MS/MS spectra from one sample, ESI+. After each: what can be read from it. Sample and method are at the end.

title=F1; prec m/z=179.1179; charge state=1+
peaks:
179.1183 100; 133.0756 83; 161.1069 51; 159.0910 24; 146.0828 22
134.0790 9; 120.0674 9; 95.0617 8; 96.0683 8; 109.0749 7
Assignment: The ion is C10H15N2O+. tR 1.4 min.
Fragment ions: 109.0749 C6H9N2+ (C4H6O lost); 120.0674 C7H8N2+•; 133.0756 C8H9N2+ (C2H6O lost); 146.0828 C9H10N2+•; 161.1069 C10H13N2+ (H2O lost)

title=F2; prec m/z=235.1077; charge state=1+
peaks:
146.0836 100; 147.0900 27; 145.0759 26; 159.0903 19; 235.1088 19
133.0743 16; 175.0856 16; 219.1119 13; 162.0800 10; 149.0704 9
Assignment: The ion is C12H15N2O3+. tR 1.4 min.
Fragment ions: 145.0759 C9H9N2+ (C3H6O3 lost); 146.0836 C9H10N2+•; 149.0704 C8H9N2O+ (C4H6O2 lost); 159.0903 C10H11N2+ (C2H4O3 lost); 175.0856 C10H11N2O+ (C2H4O2 lost); 235.1088 C12H15N2O3+ (precursor)

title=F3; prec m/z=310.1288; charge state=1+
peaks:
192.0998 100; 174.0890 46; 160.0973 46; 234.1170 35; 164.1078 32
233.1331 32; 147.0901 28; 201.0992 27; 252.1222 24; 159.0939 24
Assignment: The ion is C15H20NO6+. Another ion of the same compound would help confirm this. tR 1.8 min.
Fragment ions: 160.0973 C7H14NO3+; 164.1078 C10H14NO+; 252.1222 C13H18NO4+ (C2H2O2 lost)

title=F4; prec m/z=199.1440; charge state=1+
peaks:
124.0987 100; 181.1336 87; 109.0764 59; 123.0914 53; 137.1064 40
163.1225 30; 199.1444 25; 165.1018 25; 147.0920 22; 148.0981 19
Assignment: The ion is C10H19N2O2+. tR 1.5 min.
Fragment ions: 109.0764 C6H9N2+ (C4H10O2 lost); 123.0914 C7H11N2+ (C3H8O2 lost); 137.1064 C8H13N2+ (C2H6O2 lost); 147.0920 C9H11N2+ (CH8O2 lost); 163.1225 C10H15N2+ (2 H2O lost); 165.1018 C9H13N2O+ (CH6O lost); 181.1336 C10H17N2O+ (H2O lost); 199.1444 C10H19N2O2+ (precursor)

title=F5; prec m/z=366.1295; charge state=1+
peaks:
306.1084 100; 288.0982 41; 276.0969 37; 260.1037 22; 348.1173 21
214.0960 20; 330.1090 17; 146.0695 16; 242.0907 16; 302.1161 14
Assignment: Likely formula C16H19N3O7 ([M+H]+, ion C16H20N3O7+). tR 1.6 min.
Fragment ions: 214.0960 C12H12N3O+; 242.0907 C13H12N3O2+; 260.1037 C13H14N3O3+; 276.0969 C13H14N3O4+ (C3H6O3 lost); 288.0982 C14H14N3O4+ (C2H6O3 lost); 306.1084 C14H16N3O5+ (C2H4O2 lost); 330.1090 C16H16N3O5+ (2 H2O lost); 348.1173 C16H18N3O6+ (H2O lost)

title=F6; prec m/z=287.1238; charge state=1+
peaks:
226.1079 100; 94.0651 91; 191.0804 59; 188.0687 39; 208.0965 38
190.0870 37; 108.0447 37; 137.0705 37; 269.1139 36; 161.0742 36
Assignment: Likely formula C12H18N2O6 ([M+H]+, ion C12H19N2O6+). tR 1.4 min.
Fragment ions: 94.0651 C6H8N+; 108.0447 C6H6NO+; 137.0705 C7H9N2O+; 190.0870 C11H12NO2+ (CH7NO4 lost); 191.0804 C10H11N2O2+ (C2H8O4 lost); 208.0965 C11H14NO3+ (CH5NO3 lost); 226.1079 C11H16NO4+ (CH3NO2 lost); 269.1139 C12H17N2O5+ (H2O lost)

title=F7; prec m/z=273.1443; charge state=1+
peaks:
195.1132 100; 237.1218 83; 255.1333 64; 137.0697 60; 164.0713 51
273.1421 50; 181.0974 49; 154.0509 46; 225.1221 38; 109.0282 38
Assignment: Best ion formula, uncertain: C12H21N2O5+. tR 1.4 min.
Fragment ions: 109.0282 C6H5O2+; 137.0697 C7H9N2O+; 154.0509 C7H8NO3+; 164.0713 C9H10NO2+; 181.0974 C9H13N2O2+ (C3H8O3 lost); 195.1132 C10H15N2O2+ (C2H6O3 lost); 225.1221 C11H17N2O3+ (CH4O2 lost); 237.1218 C12H17N2O3+ (2 H2O lost); 255.1333 C12H19N2O4+ (H2O lost); 273.1421 C12H21N2O5+ (precursor)

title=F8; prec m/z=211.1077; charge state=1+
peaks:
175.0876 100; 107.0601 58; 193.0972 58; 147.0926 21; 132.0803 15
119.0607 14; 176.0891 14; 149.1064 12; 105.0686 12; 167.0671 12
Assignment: Likely formula C10H14N2O3 ([M+H]+, ion C10H15N2O3+). tR 2.0 min.
Fragment ions: 105.0686 C8H9+; 107.0601 C6H7N2+; 119.0607 C7H7N2+ (C3H8O3 lost); 132.0803 C9H10N+ (CH5NO3 lost); 147.0926 C9H11N2+ (CH2O2 + H2O lost); 149.1064 C9H13N2+ (CH2O3 lost); 175.0876 C10H11N2O+ (2 H2O lost); 193.0972 C10H13N2O2+ (H2O lost)

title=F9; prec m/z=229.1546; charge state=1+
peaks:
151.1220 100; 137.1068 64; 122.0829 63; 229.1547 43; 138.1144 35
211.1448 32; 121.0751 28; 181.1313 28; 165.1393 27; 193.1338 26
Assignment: Likely formula C11H20N2O3 ([M+H]+, ion C11H21N2O3+). tR 1.3 min.
Fragment ions: 121.0751 C7H9N2+; 122.0829 C7H10N2+•; 137.1068 C8H13N2+ (C3H8O3 lost); 151.1220 C9H15N2+ (C2H6O3 lost); 165.1393 C10H17N2+ (CH2O2 + H2O lost); 193.1338 C11H17N2O+ (2 H2O lost); 211.1448 C11H19N2O2+ (H2O lost); 229.1547 C11H21N2O3+ (precursor)

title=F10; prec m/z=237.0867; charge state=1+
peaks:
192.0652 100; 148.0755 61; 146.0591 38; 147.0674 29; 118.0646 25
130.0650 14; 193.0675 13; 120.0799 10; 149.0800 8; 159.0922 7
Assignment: Likely formula C11H12N2O4 ([M+H]+, ion C11H13N2O4+). tR 1.7 min.
Fragment ions: 118.0646 C8H8N+; 120.0799 C8H10N+; 130.0650 C9H8N+; 146.0591 C9H8NO+ (C2H5NO3 lost); 147.0674 C9H9NO+•; 148.0755 C9H10NO+ (C2H3NO3 lost); 159.0922 C10H11N2+ (CH2O4 lost); 192.0652 C10H10NO3+ (CH3NO lost)

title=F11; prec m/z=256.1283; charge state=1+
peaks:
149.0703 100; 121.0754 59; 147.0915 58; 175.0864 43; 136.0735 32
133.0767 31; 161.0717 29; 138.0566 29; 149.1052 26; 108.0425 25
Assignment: Best ion formula, uncertain: C11H18N3O4+. tR 1.5 min.
Fragment ions: 121.0754 C7H9N2+; 133.0767 C8H9N2+; 147.0915 C9H11N2+; 149.0703 C8H9N2O+; 161.0717 C9H9N2O+ (C2H9NO3 lost); 175.0864 C10H11N2O+ (CH7NO3 lost)

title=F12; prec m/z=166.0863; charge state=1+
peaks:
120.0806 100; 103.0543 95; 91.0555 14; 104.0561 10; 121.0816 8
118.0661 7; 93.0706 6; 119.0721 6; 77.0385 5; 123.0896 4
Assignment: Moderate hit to Phenylalanine, NC(Cc1ccccc1)C(=O)O; C9H11NO2 as [M+H]+. The formula is firmer than the structure. tR 1.3 min.
Fragment ions: 93.0706 C7H9+ (C2H3NO2 lost); 103.0543 C8H7+ (CH5NO2 lost); 120.0806 C8H10N+ (CH2O2 lost)

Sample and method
Organism: Solanum tuberosum
Acquired on: maXis Impact
Material: potato tuber
Method: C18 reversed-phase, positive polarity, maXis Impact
Flesh color: Purple
Treatment: Chips
Strain: All Blue
Data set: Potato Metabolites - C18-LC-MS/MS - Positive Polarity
